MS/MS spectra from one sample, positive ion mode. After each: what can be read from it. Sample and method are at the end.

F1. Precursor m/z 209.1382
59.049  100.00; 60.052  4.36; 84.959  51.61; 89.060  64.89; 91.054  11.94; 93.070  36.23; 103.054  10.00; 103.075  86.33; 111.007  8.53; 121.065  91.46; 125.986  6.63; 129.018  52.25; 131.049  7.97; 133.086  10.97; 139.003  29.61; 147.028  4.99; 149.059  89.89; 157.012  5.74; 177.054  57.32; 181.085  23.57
Likely formula C9H20O5 ([M+H]+, ion C9H21O5+). Retention time: 144 s.
Candidates for C9H20O5 [M+H]+, with the chance of each: COCCOCCOCCOCCO 30% | something else 70%

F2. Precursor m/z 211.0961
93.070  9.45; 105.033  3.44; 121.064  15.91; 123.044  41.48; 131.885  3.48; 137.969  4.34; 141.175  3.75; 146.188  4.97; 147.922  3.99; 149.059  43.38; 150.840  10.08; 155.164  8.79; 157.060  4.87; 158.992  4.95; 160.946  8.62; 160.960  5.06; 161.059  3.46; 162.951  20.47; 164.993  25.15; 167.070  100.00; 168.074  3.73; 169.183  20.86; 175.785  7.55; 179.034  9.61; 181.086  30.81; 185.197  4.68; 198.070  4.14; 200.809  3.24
Composition C11H15O4+; not identified further. Retention time: 154 s.

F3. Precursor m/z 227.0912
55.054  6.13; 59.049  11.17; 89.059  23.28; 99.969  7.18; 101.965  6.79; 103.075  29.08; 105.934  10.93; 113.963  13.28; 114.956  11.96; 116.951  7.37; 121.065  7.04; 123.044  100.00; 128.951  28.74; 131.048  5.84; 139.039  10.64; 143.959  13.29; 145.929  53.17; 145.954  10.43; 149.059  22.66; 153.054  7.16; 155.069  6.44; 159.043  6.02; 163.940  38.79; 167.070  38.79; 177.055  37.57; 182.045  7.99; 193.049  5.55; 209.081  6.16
Composition C11H15O5+; not identified further. Retention time: 155 s.
Candidates for C11H14O5 [M+H]+, with the chance of each: Genipin, COC(=O)C1=COC(O)C2C(CO)=CCC12 10% | epoxyserinone B, COC1=CC(=O)C2(C)OC23CC(C)OC13O 7% | COC(=O)C1COC2OCC3(O)C=CC1C23 4% | something else 79%

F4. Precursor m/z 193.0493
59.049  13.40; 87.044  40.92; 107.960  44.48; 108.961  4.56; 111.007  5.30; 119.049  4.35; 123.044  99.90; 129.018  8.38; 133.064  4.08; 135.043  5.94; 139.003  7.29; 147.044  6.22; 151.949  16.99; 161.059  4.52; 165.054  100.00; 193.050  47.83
Composition C10H9O4+; not identified further. Retention time: 156 s.

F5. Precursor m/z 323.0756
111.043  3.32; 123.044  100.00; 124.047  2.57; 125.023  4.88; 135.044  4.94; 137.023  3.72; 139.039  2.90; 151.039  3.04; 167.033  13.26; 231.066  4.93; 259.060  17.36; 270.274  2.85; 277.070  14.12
Likely formula C15H14O8 ([M+H]+, ion C15H15O8+). Retention time: 157 s.

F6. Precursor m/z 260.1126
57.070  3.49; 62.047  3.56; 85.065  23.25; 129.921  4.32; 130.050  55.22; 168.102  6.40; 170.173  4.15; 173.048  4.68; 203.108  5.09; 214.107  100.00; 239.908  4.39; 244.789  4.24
Likely formula C11H17NO6 ([M+H]+, ion C11H18NO6+). Likely class: Carboxylic acids and derivatives. Retention time: 157 s.

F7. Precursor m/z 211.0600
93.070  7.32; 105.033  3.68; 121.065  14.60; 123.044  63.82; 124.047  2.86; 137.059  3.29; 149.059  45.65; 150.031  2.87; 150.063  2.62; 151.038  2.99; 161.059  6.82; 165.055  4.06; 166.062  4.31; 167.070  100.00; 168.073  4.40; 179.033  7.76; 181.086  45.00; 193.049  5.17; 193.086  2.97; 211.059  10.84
Composition C10H11O5+; not identified further. Retention time: 160 s.

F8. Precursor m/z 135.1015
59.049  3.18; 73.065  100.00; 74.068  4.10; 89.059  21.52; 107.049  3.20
Composition C6H15O3+; not identified further. Retention time: 162 s.

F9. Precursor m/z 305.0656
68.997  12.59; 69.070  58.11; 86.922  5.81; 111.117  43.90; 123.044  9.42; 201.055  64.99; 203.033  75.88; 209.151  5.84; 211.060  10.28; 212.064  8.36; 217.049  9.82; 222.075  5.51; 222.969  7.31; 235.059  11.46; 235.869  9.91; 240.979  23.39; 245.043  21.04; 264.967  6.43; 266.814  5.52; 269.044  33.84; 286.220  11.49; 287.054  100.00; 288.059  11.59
Composition C15H13O7+; not identified further. Retention time: 167 s.

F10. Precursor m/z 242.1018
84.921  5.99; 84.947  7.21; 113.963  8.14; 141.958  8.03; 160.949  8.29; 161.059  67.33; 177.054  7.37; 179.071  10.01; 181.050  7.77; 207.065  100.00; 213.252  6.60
Likely formula C11H12O5 ([M+NH4]+, ion C11H16NO5+). Retention time: 169 s.
Candidates for C11H12O5 [M+NH4]+, with the chance of each: 5-(3,4-dihydroxyphenyl)-4-oxopentanoic acid, O=C(O)CCC(=O)Cc1ccc(O)c(O)c1 13% | O=C1CCC(Cc2cc(O)c(O)c(O)c2)O1 4% | something else 83%

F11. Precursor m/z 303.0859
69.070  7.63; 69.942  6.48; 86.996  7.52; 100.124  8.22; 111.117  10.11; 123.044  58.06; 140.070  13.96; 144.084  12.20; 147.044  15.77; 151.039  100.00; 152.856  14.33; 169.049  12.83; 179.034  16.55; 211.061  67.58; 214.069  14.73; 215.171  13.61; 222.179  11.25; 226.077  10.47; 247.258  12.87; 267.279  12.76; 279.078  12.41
Composition C16H15O6+; not identified further. Retention time: 170 s.

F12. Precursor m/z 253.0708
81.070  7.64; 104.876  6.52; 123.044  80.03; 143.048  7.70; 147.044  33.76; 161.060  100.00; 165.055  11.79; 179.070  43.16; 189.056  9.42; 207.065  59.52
Likely formula C12H12O6 ([M+H]+, ion C12H13O6+). Retention time: 174 s.

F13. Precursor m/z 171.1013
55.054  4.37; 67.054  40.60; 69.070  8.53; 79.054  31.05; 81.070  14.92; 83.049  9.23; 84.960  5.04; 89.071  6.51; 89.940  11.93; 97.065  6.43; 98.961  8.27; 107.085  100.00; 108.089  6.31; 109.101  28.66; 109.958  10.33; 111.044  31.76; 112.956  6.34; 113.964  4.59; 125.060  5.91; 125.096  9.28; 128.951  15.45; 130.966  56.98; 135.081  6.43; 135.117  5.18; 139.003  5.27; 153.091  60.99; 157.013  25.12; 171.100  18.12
Likely formula C9H14O3 ([M+H]+, ion C9H15O3+). Retention time: 174 s.

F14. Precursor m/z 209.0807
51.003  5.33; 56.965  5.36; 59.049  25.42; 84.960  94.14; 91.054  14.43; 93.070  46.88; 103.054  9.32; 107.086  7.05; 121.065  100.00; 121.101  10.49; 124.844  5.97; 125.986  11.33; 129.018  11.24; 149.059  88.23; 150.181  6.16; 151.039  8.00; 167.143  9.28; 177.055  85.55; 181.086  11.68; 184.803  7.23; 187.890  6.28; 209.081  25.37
Composition C11H13O4+; not identified further. Retention time: 178 s.
Candidates for C11H12O4 [M+H]+, with the chance of each: Sinapaldehyde, COc1cc(C=CC=O)cc(OC)c1O 19% | Methyl ferulate, COC(=O)C=Cc1ccc(O)c(OC)c1 6% | something else 75%

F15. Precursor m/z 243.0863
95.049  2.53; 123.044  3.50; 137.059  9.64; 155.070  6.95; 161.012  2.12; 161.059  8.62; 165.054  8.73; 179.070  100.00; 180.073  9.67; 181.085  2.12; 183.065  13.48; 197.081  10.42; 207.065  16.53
Likely formula C11H14O6 ([M+H]+, ion C11H15O6+). Retention time: 178 s.

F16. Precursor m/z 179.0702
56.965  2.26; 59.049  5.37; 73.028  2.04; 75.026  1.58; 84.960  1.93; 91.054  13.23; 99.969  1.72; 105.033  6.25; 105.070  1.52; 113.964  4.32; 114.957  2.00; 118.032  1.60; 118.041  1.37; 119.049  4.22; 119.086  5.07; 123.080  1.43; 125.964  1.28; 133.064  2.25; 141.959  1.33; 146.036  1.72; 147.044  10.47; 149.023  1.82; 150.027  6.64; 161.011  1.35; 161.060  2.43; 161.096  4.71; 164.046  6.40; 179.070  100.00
Composition C10H11O3+; not identified further. Retention time: 184 s.
Candidates for C10H10O3 [M+H]+, with the chance of each: Methyl 4-hydroxycinnamate, COC(=O)C=Cc1ccc(O)cc1 9% | Coniferyl aldehyde, COc1cc(C=CC=O)ccc1O 6% | something else 85%

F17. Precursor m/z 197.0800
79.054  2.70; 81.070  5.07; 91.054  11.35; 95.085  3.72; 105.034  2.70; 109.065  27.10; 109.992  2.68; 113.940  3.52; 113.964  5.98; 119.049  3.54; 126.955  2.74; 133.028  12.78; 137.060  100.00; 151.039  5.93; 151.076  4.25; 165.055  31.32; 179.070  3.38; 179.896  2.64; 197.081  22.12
Composition C10H13O4+; not identified further. Retention time: 188 s.

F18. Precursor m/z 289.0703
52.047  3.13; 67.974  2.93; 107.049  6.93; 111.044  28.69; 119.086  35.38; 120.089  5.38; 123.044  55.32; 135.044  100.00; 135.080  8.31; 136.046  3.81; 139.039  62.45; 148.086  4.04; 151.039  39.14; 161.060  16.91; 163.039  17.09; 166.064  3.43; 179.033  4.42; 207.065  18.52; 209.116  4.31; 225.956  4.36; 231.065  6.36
Likely formula C15H12O6 ([M+H]+, ion C15H13O6+). Retention time: 188 s.
Candidates for C15H12O6 [M+H]+, with the chance of each: 2-(3,4-dihydroxyphenyl)-2H-chromene-3,5,7-triol, OC1=Cc2c(O)cc(O)cc2OC1c1ccc(O)c(O)c1 12% | Oc1ccc2c(c1)OC1c3c(O)cc(O)cc3OC2C1O 6% | 2-(2,6-dihydroxyphenyl)-5,7-dihydroxy-4H-chromen-3-one, O=C1Cc2c(O)cc(O)cc2OC1c1c(O)cccc1O 5% | something else 77%

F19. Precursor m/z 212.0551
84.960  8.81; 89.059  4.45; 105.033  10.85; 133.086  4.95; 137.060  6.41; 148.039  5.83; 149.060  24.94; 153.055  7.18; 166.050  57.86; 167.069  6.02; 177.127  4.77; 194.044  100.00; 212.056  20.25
Likely formula C9H9NO5 ([M+H]+, ion C9H10NO5+). Retention time: 188 s.
Candidates for C9H9NO5 [M+H]+, with the chance of each: O=CC1=CC=C(C(=O)O)NC(C(=O)O)C1 4% | DIMBOA, COc1ccc2c(c1)OC(O)C(=O)N2O 4% | O=CC(C(=O)O)=C1C=CNC(C(=O)O)C1 4% | something else 88%

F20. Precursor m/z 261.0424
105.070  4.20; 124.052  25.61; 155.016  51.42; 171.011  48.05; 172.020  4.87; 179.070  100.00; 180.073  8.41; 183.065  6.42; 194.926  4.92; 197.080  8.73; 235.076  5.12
Likely formula C10H12O6S ([M+H]+, ion C10H13O6S+). Retention time: 193 s.

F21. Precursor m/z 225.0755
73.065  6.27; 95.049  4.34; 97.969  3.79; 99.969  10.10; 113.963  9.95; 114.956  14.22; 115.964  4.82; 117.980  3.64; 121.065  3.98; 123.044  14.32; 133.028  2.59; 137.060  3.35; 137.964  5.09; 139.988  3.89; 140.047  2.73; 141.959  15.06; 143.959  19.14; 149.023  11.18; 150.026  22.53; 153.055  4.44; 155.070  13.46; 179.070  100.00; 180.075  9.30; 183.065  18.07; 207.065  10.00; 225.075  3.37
Likely formula C11H12O5 ([M+H]+, ion C11H13O5+). Retention time: 194 s.

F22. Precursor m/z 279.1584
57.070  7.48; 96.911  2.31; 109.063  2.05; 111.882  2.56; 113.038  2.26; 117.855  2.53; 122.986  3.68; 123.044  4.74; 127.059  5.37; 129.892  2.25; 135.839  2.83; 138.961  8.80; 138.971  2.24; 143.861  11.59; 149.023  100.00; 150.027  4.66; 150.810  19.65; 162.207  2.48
Likely formula C16H22O4 ([M+H]+, ion C16H23O4+). Likely class: Benzene and substituted derivatives. Retention time: 195 s.
Candidates for C16H22O4 [M+H]+, with the chance of each: Dibutyl phthalate, CCCCOC(=O)c1ccccc1C(=O)OCCCC 43% | Diisobutyl phthalate, CC(C)COC(=O)c1ccccc1C(=O)OCC(C)C 7% | Octyl hydrogen phthalate, CCCCCCCCOC(=O)c1ccccc1C(=O)O 4% | something else 46%

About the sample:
Organisms in the study include: Bacteria, Fungi
Mass spectrometer: Q Exactive Plus
Method: reverse phase LC-MS/MS, Q Exactive Plus
Extract: 50% methanol soak
Material: wood shavings extract
Study: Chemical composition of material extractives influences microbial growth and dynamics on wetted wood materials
